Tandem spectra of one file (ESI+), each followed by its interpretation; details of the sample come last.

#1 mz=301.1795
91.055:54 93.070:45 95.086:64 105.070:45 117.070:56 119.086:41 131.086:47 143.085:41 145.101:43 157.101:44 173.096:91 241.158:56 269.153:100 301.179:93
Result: Composition C19H25O3+; not identified further. (p = 1.00). Retention 615 s.

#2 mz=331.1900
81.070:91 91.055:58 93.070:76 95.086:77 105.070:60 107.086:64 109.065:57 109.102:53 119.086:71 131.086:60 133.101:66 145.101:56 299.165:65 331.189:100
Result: Composition C20H27O4+; not identified further. (p = 1.00). Retention 605 s.

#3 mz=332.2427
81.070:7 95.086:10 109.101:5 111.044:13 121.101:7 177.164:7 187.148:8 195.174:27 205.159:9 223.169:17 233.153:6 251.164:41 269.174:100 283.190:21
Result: Composition C17H34NO5+; not identified further. (p = 1.00). Retention 613 s.

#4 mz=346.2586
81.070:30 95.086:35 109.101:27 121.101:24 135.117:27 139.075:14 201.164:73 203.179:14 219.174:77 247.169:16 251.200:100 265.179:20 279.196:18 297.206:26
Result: Composition C18H36NO5+; not identified further. (p = 1.00). Retention 613 s.

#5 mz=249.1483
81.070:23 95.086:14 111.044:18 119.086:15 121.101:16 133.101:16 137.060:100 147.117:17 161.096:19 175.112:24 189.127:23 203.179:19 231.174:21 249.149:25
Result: Composition C15H21O3+; not identified further. (p = 1.00). Retention 597 s.

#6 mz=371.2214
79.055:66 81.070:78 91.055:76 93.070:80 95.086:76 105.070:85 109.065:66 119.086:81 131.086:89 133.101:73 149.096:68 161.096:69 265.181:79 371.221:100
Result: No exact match. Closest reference: Canrenoic acid, CC12CCC(=O)C=C1C=CC1C2CCC2(C)C1CCC2(O)CCC(=O)O ([M+H]+ 359.2217), shifted by +12.0000 (+C). Likely C23H30O4, observed as [M+H]+. The link is tentative. Retention 614 s.

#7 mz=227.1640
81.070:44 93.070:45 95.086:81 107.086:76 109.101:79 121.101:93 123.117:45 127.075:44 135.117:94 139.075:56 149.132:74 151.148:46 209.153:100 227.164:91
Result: Composition C13H23O3+; not identified further. (p = 1.00). Retention 592 s.

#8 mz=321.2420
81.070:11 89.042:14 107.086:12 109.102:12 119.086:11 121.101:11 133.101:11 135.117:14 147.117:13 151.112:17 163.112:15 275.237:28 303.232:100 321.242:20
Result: Ion C20H33O3+, likely [M+H]+ of C20H32O3; structure open. (p = 0.89). Retention 626 s.
Candidates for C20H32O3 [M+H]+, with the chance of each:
  12,15-Epoxy-13,14-dimethyloctadeca-12,14,16-trienoic acid, CC=Cc1oc(CCCCCCCCCCC(=O)O)c(C)c1C (0.35)
  6-Oxocativic acid, CC1=CC(=O)C2C(C)(C)CCCC2(C)C1CCC(C)CC(=O)O (0.06)
  not listed (0.59)

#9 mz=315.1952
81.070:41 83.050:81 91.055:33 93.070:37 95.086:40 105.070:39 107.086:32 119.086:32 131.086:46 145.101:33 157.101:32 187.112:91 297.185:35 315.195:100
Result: Composition C20H27O3+; not identified further. (p = 0.99). Retention 604 s.

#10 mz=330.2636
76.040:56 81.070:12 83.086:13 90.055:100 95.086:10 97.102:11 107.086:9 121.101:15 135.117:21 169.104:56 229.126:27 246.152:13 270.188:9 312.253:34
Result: Ion C18H36NO4+, likely [M+H]+ of C18H35NO4; structure open. Class: Carboxylic acids and derivatives. (p = 0.99). Retention 625 s.

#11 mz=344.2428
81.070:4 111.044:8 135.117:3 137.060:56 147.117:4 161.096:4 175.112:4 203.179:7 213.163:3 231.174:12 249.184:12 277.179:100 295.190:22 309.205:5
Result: Composition C18H34NO5+; not identified further. (p = 1.00). Retention 597 s.

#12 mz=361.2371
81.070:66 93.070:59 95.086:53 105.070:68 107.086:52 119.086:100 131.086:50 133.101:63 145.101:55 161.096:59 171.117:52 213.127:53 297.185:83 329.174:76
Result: Composition C22H33O4+; not identified further. (p = 1.00). Retention 618 s.

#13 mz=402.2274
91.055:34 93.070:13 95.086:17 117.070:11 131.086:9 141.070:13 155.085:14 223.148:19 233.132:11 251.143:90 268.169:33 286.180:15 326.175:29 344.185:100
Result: Composition C23H32NO5+; not identified further. (p = 0.95). Retention 611 s.

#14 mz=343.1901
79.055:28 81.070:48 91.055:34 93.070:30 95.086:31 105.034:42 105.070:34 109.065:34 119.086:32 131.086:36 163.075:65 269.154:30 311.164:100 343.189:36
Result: Composition C21H27O4+; not identified further. (p = 0.99). Retention 623 s.

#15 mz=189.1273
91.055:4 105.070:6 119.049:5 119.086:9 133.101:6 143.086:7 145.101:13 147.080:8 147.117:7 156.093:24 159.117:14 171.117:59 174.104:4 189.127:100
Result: Composition C13H17O+; not identified further. (p = 1.00). Retention 594 s.

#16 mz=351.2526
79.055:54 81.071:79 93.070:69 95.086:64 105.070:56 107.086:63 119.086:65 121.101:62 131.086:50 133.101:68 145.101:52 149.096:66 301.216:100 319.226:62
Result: Composition C21H35O4+; not identified further. (p = 1.00). Retention 626 s.

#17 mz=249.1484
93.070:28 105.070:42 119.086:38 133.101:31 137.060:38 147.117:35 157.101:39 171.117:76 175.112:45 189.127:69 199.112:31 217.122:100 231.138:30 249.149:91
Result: Composition C15H21O3+; not identified further. (p = 1.00). Retention 609 s.

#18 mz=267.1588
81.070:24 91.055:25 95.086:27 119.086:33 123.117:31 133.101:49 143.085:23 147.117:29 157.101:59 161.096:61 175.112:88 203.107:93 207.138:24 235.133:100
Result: Composition C15H23O4+; not identified further. (p = 1.00). Retention 595 s.

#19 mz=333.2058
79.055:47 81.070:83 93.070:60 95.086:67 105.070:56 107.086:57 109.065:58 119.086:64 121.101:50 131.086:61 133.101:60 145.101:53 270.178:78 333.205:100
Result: Composition C20H29O4+; not identified further. (p = 1.00). Retention 612 s.

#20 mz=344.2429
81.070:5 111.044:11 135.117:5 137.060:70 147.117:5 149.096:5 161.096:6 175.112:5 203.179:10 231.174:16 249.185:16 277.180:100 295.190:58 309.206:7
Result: Composition C18H34NO5+; not identified further. (p = 1.00). Retention 603 s.

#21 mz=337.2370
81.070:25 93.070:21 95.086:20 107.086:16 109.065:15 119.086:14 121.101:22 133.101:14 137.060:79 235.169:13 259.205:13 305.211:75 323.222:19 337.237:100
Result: Composition C20H33O4+; not identified further. (p = 1.00). Retention 627 s.

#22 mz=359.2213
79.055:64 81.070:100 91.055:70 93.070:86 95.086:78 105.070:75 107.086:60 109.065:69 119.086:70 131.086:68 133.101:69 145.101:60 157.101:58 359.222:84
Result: Ion C22H31O4+, likely [M+H]+ of C22H30O4; structure open. (p = 1.00). Retention 594 s.
Candidates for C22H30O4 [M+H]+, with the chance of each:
  Canrenoic acid, CC12CCC(=O)C=C1C=CC1C2CCC2(C)C1CCC2(O)CCC(=O)O (0.27)
  13-epi-13-J4-NeuroP, CCC1C(=O)C=CC1C=CC(O)CC=CCC=CCC=CCCC(=O)O (0.07)
  not listed (0.66)

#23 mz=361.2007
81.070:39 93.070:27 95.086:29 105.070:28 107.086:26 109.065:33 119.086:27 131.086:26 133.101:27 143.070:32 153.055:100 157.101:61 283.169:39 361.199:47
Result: Composition C21H29O5+; not identified further. (p = 1.00). Retention 593 s.

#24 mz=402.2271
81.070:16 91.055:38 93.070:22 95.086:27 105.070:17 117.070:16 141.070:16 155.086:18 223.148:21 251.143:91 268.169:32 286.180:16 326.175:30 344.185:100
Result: Composition C23H32NO5+; not identified further. (p = 0.95). Retention 616 s.

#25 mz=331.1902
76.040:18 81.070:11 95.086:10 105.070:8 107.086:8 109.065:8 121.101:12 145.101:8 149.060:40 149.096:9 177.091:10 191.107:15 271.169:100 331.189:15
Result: Composition C20H27O4+; not identified further. (p = 1.00). Retention 618 s.

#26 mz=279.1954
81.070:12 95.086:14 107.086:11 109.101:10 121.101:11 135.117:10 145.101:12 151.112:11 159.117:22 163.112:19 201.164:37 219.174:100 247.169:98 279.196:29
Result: Composition C17H27O3+; not identified further. (p = 1.00). Retention 608 s.

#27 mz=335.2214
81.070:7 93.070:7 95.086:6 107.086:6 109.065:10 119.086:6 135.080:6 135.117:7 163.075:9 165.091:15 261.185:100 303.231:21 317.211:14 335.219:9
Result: Composition C20H31O4+; not identified further. (p = 1.00). Retention 621 s.

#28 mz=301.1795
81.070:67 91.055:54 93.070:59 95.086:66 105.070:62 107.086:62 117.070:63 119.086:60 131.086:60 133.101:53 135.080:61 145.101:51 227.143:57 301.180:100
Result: Level 4: C19H24O3 | [M+H]+. Retention 603 s.

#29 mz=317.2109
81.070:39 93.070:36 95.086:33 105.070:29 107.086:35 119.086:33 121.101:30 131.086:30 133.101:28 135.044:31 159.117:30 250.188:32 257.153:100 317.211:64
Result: Ion C20H29O3+, likely [M+H]+ of C20H28O3; structure open. (p = 0.74). Retention 617 s.

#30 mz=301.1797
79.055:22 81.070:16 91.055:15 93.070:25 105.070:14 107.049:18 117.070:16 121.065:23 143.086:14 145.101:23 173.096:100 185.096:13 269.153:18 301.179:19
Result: Composition C19H25O3+; not identified further. (p = 1.00). Retention 609 s.

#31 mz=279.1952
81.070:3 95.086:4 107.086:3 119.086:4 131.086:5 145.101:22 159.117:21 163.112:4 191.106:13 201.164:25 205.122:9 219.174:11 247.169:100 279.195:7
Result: Composition C17H27O3+; not identified further. (p = 1.00). Retention 616 s.

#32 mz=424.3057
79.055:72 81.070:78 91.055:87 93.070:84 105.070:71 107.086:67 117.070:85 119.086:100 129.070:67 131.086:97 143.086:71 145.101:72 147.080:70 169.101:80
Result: Ion C24H42NO5+, likely [M+NH4]+ of C24H38O5; structure open. (p = 0.95). Retention 610 s.

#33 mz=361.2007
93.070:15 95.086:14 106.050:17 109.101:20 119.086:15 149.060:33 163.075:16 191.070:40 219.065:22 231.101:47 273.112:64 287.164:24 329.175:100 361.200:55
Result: Composition C21H29O5+; not identified further. (p = 1.00). Retention 612 s.

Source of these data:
Source given for the study: environmental samples
Instrument: Q Exactive
Preparation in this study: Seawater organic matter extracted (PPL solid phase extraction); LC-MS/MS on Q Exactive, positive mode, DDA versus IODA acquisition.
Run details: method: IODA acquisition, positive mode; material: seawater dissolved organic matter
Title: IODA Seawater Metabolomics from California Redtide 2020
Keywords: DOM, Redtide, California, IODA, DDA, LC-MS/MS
